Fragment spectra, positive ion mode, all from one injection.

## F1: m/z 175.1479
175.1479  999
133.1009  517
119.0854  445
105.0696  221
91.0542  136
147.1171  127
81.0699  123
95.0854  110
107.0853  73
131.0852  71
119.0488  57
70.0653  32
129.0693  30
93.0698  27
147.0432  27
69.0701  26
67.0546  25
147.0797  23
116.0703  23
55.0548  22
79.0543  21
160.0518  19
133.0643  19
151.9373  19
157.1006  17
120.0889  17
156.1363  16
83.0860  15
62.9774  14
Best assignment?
The ion is C13H19+. Estimated probability 1.00. Elutes at 236 s.
Candidates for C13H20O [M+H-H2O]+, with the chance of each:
  2,5,5-trimethyl-1,3,6,7-tetrahydronaphthalen-2-ol, CC1(O)CC=C2C(=CCCC2(C)C)C1, p=0.12
  CC1=CC2=CC(O)CC(C)(C)C2CC1 (in silico), p=0.03
  not listed, p=0.85

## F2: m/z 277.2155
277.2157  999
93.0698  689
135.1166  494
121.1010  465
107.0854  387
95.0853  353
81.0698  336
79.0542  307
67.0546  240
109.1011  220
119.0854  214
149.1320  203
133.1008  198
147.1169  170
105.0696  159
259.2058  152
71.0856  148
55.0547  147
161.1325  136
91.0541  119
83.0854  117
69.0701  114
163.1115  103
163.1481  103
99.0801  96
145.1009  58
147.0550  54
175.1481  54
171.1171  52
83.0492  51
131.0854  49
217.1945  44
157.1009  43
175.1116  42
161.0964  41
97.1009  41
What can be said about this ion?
Main product ions: 135.1166 C10H15+, 121.1010 C9H13+, 107.0854 C8H11+, 93.0698 C7H9+. The ion is C18H29O2+. Estimated probability 1.00. Elutes at 232 s.

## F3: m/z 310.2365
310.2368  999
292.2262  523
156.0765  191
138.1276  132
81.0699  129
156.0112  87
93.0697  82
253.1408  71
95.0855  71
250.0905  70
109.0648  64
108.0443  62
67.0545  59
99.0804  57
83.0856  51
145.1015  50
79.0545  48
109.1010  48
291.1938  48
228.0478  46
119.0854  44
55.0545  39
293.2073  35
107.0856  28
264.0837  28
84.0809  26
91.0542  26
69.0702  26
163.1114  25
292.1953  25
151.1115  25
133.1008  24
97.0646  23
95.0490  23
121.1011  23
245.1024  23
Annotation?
Fragment formulas: 292.2262 C18H30NO2+, 138.1276 C9H16N+, 93.0697 C7H9+, 81.0699 C6H9+. The ion is C18H32NO3+. Estimated probability 0.93. Elutes at 228 s.

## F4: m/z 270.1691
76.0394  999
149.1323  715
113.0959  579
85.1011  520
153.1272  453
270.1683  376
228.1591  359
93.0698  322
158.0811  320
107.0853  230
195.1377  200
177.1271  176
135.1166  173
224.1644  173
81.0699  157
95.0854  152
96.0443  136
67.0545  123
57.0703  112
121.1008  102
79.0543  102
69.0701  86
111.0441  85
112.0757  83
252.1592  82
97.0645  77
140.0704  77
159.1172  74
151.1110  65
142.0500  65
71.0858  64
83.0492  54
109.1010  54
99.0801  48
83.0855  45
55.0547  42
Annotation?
Peaks explained: 149.1323 C11H17+, 113.0959 C7H13O+, 76.0394 C2H6NO2+. The ion is C14H24NO4+. Estimated probability 1.00. Elutes at 226 s.

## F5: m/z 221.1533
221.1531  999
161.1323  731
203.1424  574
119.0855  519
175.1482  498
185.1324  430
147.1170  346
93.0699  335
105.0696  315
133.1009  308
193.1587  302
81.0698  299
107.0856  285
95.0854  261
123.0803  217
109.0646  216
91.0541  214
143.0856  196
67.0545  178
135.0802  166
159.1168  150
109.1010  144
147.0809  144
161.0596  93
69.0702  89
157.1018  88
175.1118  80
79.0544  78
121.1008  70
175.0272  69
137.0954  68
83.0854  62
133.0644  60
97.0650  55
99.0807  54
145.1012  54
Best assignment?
Fragments: 203.1424 C14H19O+, 175.1482 C13H19+, 161.1323 C12H17+, 119.0855 C9H11+. The ion is C14H21O2+. Estimated probability 1.00. Elutes at 230 s.

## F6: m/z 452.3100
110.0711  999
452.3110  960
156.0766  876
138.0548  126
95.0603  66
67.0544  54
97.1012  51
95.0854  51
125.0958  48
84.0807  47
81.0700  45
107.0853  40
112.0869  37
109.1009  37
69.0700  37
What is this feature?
Fragment formulas: 156.0766 C6H10N3O2+, 138.0548 C7H8NO2+, 110.0711 C5H8N3+. Formula only (level 4): ion C24H42N3O5+; adduct uncertain. Elutes at 233 s.

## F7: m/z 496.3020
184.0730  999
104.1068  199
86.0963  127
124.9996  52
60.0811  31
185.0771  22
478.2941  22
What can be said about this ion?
Fragments: 184.0730 C5H15NO4P+, 124.9996 C2H6O4P+, 104.1068 C5H14NO+, 86.0963 C5H12N+. [M+H]+ of PC 15:0, C23H46NO8P. Estimated probability 0.95. Elutes at 225 s.

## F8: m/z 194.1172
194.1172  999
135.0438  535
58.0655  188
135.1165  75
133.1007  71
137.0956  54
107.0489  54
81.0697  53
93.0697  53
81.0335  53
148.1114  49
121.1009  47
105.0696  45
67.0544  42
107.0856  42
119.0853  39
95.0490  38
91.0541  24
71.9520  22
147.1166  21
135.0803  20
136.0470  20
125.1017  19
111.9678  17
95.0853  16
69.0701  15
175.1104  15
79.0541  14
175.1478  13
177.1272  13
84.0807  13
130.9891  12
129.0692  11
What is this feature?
Main product ions: 135.1165 C10H15+, 135.0438 C8H7O2+, 133.1007 C10H13+, 58.0655 C3H8N+. The ion is C11H16NO2+. Estimated probability 1.00. Elutes at 236 s.
Candidates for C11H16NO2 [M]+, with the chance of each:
  (4-carboxyphenyl)methyl-trimethylazanium, C[N+](C)(C)Cc1ccc(C(=O)O)cc1, p=0.30
  not listed, p=0.70

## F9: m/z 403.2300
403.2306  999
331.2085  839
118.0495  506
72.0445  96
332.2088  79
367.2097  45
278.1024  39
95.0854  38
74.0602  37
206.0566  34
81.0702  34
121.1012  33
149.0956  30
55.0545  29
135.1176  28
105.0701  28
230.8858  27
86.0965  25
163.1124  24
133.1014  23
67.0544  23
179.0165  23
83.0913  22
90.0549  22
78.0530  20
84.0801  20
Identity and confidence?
Assigned ions: 331.2085 C15H32NaO6+, 95.0854 C7H11+. C18H36NaO8+; most likely C18H36O8 as [M+Na]+. No structure assigned. Class: Carboxylic acids and derivatives. Estimated probability 0.92. Elutes at 234 s.
Candidates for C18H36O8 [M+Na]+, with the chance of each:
  CCC(C)COCCOCCOCCOCCOCCOCCC(=O)O, p=0.30
  CCCCCOCCOCCOCCOCCOCCOCCC(=O)O, p=0.30
  not listed, p=0.40

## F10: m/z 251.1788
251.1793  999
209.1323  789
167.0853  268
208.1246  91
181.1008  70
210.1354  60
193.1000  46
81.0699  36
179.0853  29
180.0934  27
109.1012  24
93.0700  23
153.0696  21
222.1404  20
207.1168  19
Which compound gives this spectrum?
Peaks explained: 209.1323 C16H17+, 181.1008 C14H13+, 167.0853 C13H11+. The ion is C19H23+. Estimated probability 1.00. Elutes at 246 s.

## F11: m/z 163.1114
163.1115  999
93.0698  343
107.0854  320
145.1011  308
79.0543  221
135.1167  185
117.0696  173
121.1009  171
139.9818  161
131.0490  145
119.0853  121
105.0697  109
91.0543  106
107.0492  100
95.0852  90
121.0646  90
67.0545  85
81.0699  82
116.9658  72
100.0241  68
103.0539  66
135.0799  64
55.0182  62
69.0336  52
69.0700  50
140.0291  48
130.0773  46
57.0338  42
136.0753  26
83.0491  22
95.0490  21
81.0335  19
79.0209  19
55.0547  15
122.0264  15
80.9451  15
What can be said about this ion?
Fragments: 145.1011 C11H13+, 135.1167 C10H15+, 117.0696 C9H9+, 107.0854 C8H11+, 93.0698 C7H9+, 79.0543 C6H7+. The ion is C11H15O+. Estimated probability 1.00. Elutes at 234 s.

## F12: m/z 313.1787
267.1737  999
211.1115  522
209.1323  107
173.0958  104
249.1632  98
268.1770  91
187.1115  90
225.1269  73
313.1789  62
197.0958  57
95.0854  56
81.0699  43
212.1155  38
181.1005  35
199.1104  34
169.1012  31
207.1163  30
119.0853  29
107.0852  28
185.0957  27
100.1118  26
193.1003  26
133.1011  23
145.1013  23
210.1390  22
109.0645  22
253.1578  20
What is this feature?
Fragment formulas: 267.1737 C19H23O+, 249.1632 C19H21+, 211.1115 C15H15O+, 209.1323 C16H17+, 187.1115 C13H15O+, 173.0958 C12H13O+. The ion is C20H25O3+. Estimated probability 1.00. Elutes at 229 s.

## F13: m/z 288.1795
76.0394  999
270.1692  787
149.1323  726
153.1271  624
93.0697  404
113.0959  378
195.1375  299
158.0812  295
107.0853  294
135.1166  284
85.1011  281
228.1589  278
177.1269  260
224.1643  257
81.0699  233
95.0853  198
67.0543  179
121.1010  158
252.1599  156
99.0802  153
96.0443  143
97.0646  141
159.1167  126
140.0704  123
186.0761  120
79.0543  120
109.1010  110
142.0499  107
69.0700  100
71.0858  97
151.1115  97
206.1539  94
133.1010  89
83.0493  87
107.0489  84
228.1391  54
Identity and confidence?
Assigned ions: 270.1692 C14H24NO4+, 149.1323 C11H17+, 76.0394 C2H6NO2+. C14H26NO5+; most likely C14H25NO5 as [M+H]+. No structure assigned. Estimated probability 0.80. Elutes at 226 s.

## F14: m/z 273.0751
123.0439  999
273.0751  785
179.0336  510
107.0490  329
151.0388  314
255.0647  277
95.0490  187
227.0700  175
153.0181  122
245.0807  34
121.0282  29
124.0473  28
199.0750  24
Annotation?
Fragments: 255.0647 C15H11O4+, 179.0336 C9H7O4+, 151.0388 C8H7O3+, 123.0439 C7H7O2+, 107.0490 C7H7O+, 95.0490 C6H7O+. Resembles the [M+H]+ spectrum of Dihydrodaidzein (O=C1c2ccc(O)cc2OCC1c1ccc(O)cc1, m/z 257.0808); the precursor differs by +O. That gives C15H12O5 ([M+H]+). Reads as an extra oxygen (hydroxylated or oxidized form). The scaffold is a hypothesis. Elutes at 241 s.

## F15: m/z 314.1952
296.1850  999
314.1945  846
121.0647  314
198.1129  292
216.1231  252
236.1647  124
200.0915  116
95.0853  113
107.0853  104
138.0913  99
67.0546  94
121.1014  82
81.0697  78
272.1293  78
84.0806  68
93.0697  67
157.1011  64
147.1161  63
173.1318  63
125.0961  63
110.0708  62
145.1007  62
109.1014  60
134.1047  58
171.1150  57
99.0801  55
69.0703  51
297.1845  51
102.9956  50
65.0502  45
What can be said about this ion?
Main product ions: 296.1850 C16H26NO4+, 121.0647 C8H9O+. C16H28NO5+; most likely C16H27NO5 as [M+H]+. No structure assigned. Estimated probability 0.77. Elutes at 225 s.

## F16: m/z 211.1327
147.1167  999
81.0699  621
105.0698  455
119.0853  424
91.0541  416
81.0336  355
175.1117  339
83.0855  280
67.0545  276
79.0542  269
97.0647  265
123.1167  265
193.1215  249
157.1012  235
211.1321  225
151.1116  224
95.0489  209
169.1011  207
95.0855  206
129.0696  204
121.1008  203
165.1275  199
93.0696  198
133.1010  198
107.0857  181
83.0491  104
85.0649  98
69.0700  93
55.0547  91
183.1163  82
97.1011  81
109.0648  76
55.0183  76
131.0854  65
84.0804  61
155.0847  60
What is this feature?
Fragments: 147.1167 C11H15+, 81.0699 C6H9+. The ion is C12H19O3+. Estimated probability 1.00. Elutes at 242 s.

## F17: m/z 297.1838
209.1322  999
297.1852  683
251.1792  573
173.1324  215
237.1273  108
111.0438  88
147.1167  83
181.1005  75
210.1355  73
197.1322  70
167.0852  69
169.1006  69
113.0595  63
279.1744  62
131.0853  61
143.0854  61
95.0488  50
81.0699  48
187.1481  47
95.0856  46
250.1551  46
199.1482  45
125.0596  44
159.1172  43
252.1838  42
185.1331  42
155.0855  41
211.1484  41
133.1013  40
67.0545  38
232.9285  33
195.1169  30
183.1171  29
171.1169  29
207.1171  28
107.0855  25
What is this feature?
C20H25O2+; most likely C20H24O2 as [M+H]+. No structure assigned. Estimated probability 0.94. Elutes at 246 s.
Candidates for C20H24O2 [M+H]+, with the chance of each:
  CC(C)c1ccc2c(c1)CCC1C3=C(CCC21C)C(=O)OC3, p=0.44
  not listed, p=0.56

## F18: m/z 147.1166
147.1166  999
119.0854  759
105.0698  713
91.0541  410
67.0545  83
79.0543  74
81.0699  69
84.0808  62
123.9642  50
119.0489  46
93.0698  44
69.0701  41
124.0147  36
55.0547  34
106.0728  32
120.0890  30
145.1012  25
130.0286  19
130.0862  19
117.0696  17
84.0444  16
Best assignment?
Fragment formulas: 119.0854 C9H11+, 105.0698 C8H9+. The ion is C11H15+. Possibly formed in the source. Estimated probability 1.00. Elutes at 243 s.

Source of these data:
Species: Mus musculus
MS platform: Q Exactive
Latitude and longitude as deposited: 42.06 N, 87.67 W
Time: pre sleep deprivation
Sleep: ad libitum
Treatment: MV
Material: stool
Method: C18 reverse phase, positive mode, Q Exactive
Strain: C57BL/6N
Extract: methanol-water (1:1)
Project: ONR Primary - Stool
Tags: sleep, GNPS, ONR, Stool, Metabolomics
